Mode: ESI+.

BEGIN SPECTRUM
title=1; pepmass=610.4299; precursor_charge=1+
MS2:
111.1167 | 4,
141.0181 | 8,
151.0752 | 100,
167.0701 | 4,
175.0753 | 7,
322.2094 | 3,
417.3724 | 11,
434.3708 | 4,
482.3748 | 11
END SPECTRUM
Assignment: C34H60NO8+; most likely C34H56O8 as [M+NH4]+. No structure assigned. (p = 0.98). tR 566 s.
Peaks:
482.3748 = C32H50O3+•
417.3724 = C28H49O2+
175.0753 = C11H11O2+
151.0752 = C9H11O2+
141.0181 = C6H5O4+
Candidates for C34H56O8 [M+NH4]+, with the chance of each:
Cc1c(OC2OC(C(=O)O)C(O)C(O)C2O)cc2c(c1C)OC(C)(CCCC(C)CCCC(C)CCCC(C)C)CC2 (in silico) 0.18
Cc1cc(OC2OC(C(=O)O)C(O)C(O)C2O)c(C)c2c1OC(C)(CCCC(C)CCCC(C)CCCC(C)C)CC2 (in silico) 0.03
not listed 0.79

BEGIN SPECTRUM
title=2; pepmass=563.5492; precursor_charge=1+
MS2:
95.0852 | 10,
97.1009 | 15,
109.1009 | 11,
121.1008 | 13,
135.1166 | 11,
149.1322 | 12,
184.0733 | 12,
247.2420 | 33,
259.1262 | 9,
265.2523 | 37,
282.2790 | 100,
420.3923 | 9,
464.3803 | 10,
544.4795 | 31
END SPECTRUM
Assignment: Ion formula C36H71N2O2+; adduct and structure open. Likely class: Fatty Acyls. (p = 1.00). tR 567 s.
Peaks:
282.2790 = C18H36NO+
265.2523 = C18H33O+
247.2420 = C18H31+
149.1322 = C11H17+
135.1166 = C10H15+
121.1008 = C9H13+
109.1009 = C8H13+
97.1009 = C7H13+
95.0852 = C7H11+

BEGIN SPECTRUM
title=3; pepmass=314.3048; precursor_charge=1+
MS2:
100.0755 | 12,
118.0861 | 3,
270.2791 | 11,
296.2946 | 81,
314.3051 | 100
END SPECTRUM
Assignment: C19H40NO2+; most likely C19H39NO2 as [M+H]+. No structure assigned. (p = 0.88). tR 609 s.
Peaks:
314.3051 = C19H40NO2+ precursor
296.2946 = C19H38NO+ (H2O lost)
270.2791 = C17H36NO+ (C2H4O lost)
100.0755 = C5H10NO+

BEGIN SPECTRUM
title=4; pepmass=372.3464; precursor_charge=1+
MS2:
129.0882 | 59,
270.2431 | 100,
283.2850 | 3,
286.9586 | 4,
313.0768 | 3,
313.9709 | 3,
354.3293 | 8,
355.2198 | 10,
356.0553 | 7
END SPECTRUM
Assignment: Ion formula C22H46NO3+; adduct and structure open. (p = 0.94). tR 630 s.
Peaks:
270.2431 = C16H32NO2+

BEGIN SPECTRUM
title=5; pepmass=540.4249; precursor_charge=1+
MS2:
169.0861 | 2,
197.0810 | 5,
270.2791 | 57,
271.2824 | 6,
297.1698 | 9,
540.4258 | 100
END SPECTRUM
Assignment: Ion C31H58NO6+; neutral C31H57NO6, RDBE 4; structure open. tR 804 s.
Peaks:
540.4258 = C31H58NO6+ precursor
297.1698 = C16H25O5+
270.2791 = C17H36NO+
197.0810 = C10H13O4+

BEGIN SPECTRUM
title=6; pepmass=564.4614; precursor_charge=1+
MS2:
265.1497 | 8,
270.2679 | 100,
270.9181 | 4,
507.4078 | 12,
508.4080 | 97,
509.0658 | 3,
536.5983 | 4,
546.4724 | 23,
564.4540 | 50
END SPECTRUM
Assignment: No confident match or formula. tR 850 s.

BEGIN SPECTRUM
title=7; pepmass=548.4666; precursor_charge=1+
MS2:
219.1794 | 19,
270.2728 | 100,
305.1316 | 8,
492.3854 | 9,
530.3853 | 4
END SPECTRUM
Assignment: No annotation. tR 876 s.

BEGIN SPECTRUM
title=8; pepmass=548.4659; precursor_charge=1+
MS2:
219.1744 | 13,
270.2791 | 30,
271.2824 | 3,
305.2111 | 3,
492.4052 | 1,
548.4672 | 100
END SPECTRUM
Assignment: Precursor ion composition C34H62NO4+; no structure assigned. tR 911 s.
Peaks:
548.4672 = C34H62NO4+ precursor
305.2111 = C19H29O3+
270.2791 = C17H36NO+
219.1744 = C15H23O+

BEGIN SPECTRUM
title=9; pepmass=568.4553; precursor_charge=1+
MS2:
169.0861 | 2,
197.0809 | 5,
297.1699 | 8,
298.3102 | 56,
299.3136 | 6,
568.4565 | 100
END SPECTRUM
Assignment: Best formula C33H61NO6 as [M+H]+; not identified further. tR 954 s.
Peaks:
568.4565 = C33H62NO6+ precursor
298.3102 = C19H40NO+
297.1699 = C16H25O5+
197.0809 = C10H13O4+

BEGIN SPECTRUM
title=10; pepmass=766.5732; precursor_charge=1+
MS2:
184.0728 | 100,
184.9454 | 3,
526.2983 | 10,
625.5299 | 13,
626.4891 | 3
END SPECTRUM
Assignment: Lipid: PC O-36:5 (C44H80NO7P, [M+H]+). Only the total of carbons and double bonds is known. tR 1162 s.
Peaks:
625.5299 = C38H74O4P+
184.0728 = C5H15NO4P+

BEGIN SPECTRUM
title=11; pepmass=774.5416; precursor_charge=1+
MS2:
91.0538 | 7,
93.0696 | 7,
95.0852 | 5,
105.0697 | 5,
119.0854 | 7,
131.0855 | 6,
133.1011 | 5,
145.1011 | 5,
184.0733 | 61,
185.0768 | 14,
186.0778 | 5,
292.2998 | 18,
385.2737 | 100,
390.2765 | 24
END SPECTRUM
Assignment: Ion formula C45H77NO7P+; adduct and structure open. (p = 1.00). tR 1176 s.
Peaks:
390.2765 = C20H41NO4P+
385.2737 = C25H37O3+
292.2998 = C20H38N+
184.0733 = C5H15NO4P+
145.1011 = C11H13+
133.1011 = C10H13+
131.0855 = C10H11+
119.0854 = C9H11+
105.0697 = C8H9+
95.0852 = C7H11+
93.0696 = C7H9+
91.0538 = C7H7+

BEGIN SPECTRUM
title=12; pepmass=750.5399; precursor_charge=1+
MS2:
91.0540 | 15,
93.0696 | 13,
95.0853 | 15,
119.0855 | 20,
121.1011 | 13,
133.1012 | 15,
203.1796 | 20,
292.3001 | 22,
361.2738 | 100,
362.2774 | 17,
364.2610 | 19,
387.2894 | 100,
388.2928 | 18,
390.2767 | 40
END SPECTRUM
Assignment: Ion formula C43H77NO7P+; adduct and structure open. (p = 1.00). tR 1201 s.
Peaks:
390.2767 = C20H41NO4P+
387.2894 = C25H39O3+
364.2610 = C18H39NO4P+
361.2738 = C23H37O3+
292.3001 = C20H38N+
203.1796 = C15H23+
133.1012 = C10H13+
121.1011 = C9H13+
119.0855 = C9H11+
95.0853 = C7H11+
93.0696 = C7H9+
91.0540 = C7H7+

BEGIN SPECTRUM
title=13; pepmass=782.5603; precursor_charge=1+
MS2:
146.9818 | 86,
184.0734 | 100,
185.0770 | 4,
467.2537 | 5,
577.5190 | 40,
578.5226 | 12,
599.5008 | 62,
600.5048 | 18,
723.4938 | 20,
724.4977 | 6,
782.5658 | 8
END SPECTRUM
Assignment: Ion formula C42H82NNaO8P+; adduct and structure open. Likely class: Glycerophospholipids. (p = 0.97). tR 1218 s.
Peaks:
782.5658 = C42H82NNaO8P+ precursor
723.4938 = C39H73NaO8P+ (C3H9N lost)
577.5190 = C37H69O4+
467.2537 = C23H41NaO6P+
146.9818 = C2H5NaO4P+

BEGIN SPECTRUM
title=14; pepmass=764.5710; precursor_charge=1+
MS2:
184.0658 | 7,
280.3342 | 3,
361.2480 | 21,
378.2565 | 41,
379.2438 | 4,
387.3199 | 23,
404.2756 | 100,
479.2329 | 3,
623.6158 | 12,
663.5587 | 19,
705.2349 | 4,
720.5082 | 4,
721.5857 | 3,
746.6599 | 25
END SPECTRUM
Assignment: Not annotated. tR 1254 s.

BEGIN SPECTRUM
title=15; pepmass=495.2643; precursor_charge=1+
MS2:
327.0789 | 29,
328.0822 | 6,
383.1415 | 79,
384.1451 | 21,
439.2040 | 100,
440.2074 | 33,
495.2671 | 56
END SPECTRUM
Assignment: Ion formula C30H40O4P+; adduct and structure open. (p = 1.00). tR 1257 s.
Peaks:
495.2671 = C30H40O4P+ precursor
439.2040 = C26H32O4P+ (C4H8 lost)
383.1415 = C22H24O4P+
327.0789 = C18H16O4P+

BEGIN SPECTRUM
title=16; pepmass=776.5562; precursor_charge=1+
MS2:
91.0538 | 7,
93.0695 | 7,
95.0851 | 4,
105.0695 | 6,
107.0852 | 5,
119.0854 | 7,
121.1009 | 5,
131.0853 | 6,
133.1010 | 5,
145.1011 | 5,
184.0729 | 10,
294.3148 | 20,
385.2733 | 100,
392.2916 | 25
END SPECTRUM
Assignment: Ion formula C45H79NO7P+; adduct and structure open. (p = 1.00). tR 1275 s.
Peaks:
392.2916 = C20H43NO4P+
385.2733 = C25H37O3+
294.3148 = C20H40N+
184.0729 = C5H15NO4P+
145.1011 = C11H13+
133.1010 = C10H13+
131.0853 = C10H11+
121.1009 = C9H13+
119.0854 = C9H11+
107.0852 = C8H11+
105.0695 = C8H9+
95.0851 = C7H11+
93.0695 = C7H9+
91.0538 = C7H7+

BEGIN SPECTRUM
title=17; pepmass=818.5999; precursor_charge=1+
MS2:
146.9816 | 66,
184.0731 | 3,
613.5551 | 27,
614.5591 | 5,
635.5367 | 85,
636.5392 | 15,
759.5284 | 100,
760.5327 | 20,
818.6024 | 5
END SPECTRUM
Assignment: C46H86NNaO7P+; most likely C46H86NO7P as [M+Na]+. No structure assigned. (p = 0.98). tR 1291 s.
Peaks:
818.6024 = C46H86NNaO7P+ precursor
759.5284 = C43H77NaO7P+ (C3H9N lost)
613.5551 = C41H73O3+
146.9816 = C2H5NaO4P+

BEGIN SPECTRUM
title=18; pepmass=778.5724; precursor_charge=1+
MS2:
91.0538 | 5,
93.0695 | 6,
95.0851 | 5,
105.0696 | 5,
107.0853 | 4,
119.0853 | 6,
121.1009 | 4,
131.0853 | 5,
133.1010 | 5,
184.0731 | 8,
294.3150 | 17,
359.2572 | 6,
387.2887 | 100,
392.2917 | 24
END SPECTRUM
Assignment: Ion formula C45H81NO7P+; adduct and structure open. (p = 1.00). tR 1330 s.
Peaks:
392.2917 = C20H43NO4P+
387.2887 = C25H39O3+
359.2572 = C23H35O3+
294.3150 = C20H40N+
184.0731 = C5H15NO4P+
133.1010 = C10H13+
131.0853 = C10H11+
121.1009 = C9H13+
119.0853 = C9H11+
107.0853 = C8H11+
105.0696 = C8H9+
95.0851 = C7H11+
93.0695 = C7H9+
91.0538 = C7H7+

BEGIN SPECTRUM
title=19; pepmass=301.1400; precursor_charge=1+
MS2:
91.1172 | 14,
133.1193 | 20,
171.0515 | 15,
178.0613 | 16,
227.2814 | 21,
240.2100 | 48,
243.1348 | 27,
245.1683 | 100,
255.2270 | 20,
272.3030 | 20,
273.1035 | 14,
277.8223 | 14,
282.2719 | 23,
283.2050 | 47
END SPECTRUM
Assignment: Unassigned. tR 1342 s.

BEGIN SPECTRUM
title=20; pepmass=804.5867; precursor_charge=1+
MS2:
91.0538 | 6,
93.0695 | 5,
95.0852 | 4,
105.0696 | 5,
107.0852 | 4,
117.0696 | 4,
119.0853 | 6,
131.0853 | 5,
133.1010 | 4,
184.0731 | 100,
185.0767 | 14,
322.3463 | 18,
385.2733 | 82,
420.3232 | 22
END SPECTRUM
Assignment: Ion formula C47H83NO7P+; adduct and structure open. (p = 1.00). tR 1355 s.
Peaks:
420.3232 = C22H47NO4P+
385.2733 = C25H37O3+
322.3463 = C22H44N+
184.0731 = C5H15NO4P+
131.0853 = C10H11+
119.0853 = C9H11+
105.0696 = C8H9+
93.0695 = C7H9+
91.0538 = C7H7+

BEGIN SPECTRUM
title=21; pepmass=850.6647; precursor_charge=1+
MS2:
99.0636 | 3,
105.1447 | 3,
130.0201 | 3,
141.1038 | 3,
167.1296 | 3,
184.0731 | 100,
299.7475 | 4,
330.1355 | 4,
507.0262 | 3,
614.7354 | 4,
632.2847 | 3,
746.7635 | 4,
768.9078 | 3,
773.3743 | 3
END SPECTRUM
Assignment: Level 3: PC O-42:5 | C50H92NO7P | [M+H]+. Sum composition; the individual chains are not resolved. tR 1360 s.
Peaks:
184.0731 = C5H15NO4P+

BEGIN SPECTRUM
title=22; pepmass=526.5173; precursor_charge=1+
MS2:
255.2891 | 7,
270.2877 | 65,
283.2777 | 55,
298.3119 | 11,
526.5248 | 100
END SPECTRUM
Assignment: No confident match or formula. tR 1364 s.

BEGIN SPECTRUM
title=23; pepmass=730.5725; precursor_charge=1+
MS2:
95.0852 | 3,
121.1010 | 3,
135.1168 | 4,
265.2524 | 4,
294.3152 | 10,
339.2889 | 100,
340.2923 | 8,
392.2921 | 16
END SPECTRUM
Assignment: Ion formula C41H81NO7P+; adduct and structure open. (p = 0.99). tR 1368 s.
Peaks:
392.2921 = C20H43NO4P+
339.2889 = C21H39O3+
294.3152 = C20H40N+

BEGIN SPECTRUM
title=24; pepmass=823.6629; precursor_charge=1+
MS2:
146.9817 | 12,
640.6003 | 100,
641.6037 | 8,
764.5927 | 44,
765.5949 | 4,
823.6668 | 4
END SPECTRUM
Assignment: C46H93N2NaO6P+; most likely C46H93N2O6P as [M+Na]+. No structure assigned. (p = 0.92). tR 1420 s.
Peaks:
823.6668 = C46H93N2NaO6P+ precursor
764.5927 = C43H84NNaO6P+ (C3H9N lost)
146.9817 = C2H5NaO4P+

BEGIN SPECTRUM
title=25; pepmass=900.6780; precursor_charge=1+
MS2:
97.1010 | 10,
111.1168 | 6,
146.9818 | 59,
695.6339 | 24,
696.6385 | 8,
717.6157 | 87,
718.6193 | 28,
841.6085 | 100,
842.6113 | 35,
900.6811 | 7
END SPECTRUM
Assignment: C52H96NNaO7P+; most likely C52H96NO7P as [M+Na]+. No structure assigned. (p = 0.96). tR 1422 s.
Peaks:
900.6811 = C52H96NNaO7P+ precursor
841.6085 = C49H87NaO7P+ (C3H9N lost)
695.6339 = C47H83O3+
146.9818 = C2H5NaO4P+
111.1168 = C8H15+
97.1010 = C7H13+

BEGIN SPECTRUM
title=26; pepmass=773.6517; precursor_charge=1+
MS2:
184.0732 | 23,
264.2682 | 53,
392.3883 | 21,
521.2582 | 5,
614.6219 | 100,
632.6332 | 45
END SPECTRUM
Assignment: Ion formula C44H90N2O6P+; adduct and structure open. (p = 1.00). tR 1449 s.
Peaks:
632.6332 = C42H82NO2+
614.6219 = C42H80NO+
392.3883 = C26H50NO+
264.2682 = C18H34N+
184.0732 = C5H15NO4P+

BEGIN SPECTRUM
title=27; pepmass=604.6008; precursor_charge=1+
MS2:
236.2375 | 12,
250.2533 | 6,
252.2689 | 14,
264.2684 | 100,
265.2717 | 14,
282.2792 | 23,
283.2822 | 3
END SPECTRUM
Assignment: Ion formula C40H78NO2+; adduct and structure open. (p = 1.00). tR 1457 s.
Peaks:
282.2792 = C18H36NO+
264.2684 = C18H34N+
252.2689 = C17H34N+
250.2533 = C17H32N+
236.2375 = C16H30N+

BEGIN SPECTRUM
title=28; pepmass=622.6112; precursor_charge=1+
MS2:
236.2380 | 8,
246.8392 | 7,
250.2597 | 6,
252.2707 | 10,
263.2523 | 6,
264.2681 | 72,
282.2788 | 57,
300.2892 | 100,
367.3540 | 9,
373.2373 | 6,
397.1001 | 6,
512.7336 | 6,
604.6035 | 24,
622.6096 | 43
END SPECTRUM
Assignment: Lipid: Cer 18:1;O2/22:0 (C40H79NO3, [M+H]+). Double-bond positions are not determined. tR 1458 s.
Peaks:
622.6096 = C40H80NO3+ precursor
604.6035 = C40H78NO2+ (H2O lost)
300.2892 = C18H38NO2+
282.2788 = C18H36NO+
264.2681 = C18H34N+

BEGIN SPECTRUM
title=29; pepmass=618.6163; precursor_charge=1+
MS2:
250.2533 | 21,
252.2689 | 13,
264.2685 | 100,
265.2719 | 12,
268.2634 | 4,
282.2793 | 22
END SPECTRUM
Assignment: Lipid: Cer 18:1;O2/23:0 (C41H81NO3, [M+H-H2O]+). tR 1484 s.
Peaks:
282.2793 = C18H36NO+
264.2685 = C18H34N+
252.2689 = C17H34N+
250.2533 = C17H32N+

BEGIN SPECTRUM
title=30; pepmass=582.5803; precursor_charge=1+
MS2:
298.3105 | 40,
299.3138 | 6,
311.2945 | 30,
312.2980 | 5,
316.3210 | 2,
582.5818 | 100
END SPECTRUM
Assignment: Ion formula C37H76NO3+; adduct and structure open. (p = 0.95). tR 1487 s.
Peaks:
582.5818 = C37H76NO3+ precursor
316.3210 = C19H42NO2+
311.2945 = C20H39O2+
298.3105 = C19H40NO+

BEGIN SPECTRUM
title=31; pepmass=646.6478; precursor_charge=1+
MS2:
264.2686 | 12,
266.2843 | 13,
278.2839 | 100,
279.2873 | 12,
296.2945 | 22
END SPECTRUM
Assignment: Ion formula C43H84NO2+; adduct and structure open. (p = 0.99). tR 1520 s.
Peaks:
296.2945 = C19H38NO+
278.2839 = C19H36N+
266.2843 = C18H36N+
264.2686 = C18H34N+

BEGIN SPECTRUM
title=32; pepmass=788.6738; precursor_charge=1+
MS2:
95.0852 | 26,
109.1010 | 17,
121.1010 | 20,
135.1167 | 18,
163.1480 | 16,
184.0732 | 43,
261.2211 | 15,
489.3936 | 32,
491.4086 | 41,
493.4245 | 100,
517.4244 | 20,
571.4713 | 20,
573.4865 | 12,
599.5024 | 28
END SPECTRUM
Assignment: triacylglycerol; TG 46:4; C49H86O6; [M+NH4]+. tR 1530 s.
Peaks:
599.5024 = C39H67O4+
573.4865 = C37H65O4+
571.4713 = C37H63O4+
517.4244 = C33H57O4+
493.4245 = C31H57O4+
491.4086 = C31H55O4+
489.3936 = C31H53O4+
261.2211 = C18H29O+
163.1480 = C12H19+
135.1167 = C10H15+
121.1010 = C9H13+
109.1010 = C8H13+
95.0852 = C7H11+

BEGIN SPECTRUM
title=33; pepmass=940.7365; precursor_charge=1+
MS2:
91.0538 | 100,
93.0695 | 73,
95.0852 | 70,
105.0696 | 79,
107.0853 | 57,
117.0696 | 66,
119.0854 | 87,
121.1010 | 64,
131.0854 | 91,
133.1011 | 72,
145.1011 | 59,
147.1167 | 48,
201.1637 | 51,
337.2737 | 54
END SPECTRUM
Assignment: [M+NH4]+ of TG 58:12, C61H94O6 (rule-based lipid annotation). tR 1533 s.
Peaks:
337.2737 = C21H37O3+
201.1637 = C15H21+
147.1167 = C11H15+
145.1011 = C11H13+
133.1011 = C10H13+
131.0854 = C10H11+
121.1010 = C9H13+
119.0854 = C9H11+
117.0696 = C9H9+
107.0853 = C8H11+
105.0696 = C8H9+
95.0852 = C7H11+
93.0695 = C7H9+
91.0538 = C7H7+

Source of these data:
Sample origin: Homo sapiens
Extract: modified Folch chloroform/methanol
Material: plasma
Method: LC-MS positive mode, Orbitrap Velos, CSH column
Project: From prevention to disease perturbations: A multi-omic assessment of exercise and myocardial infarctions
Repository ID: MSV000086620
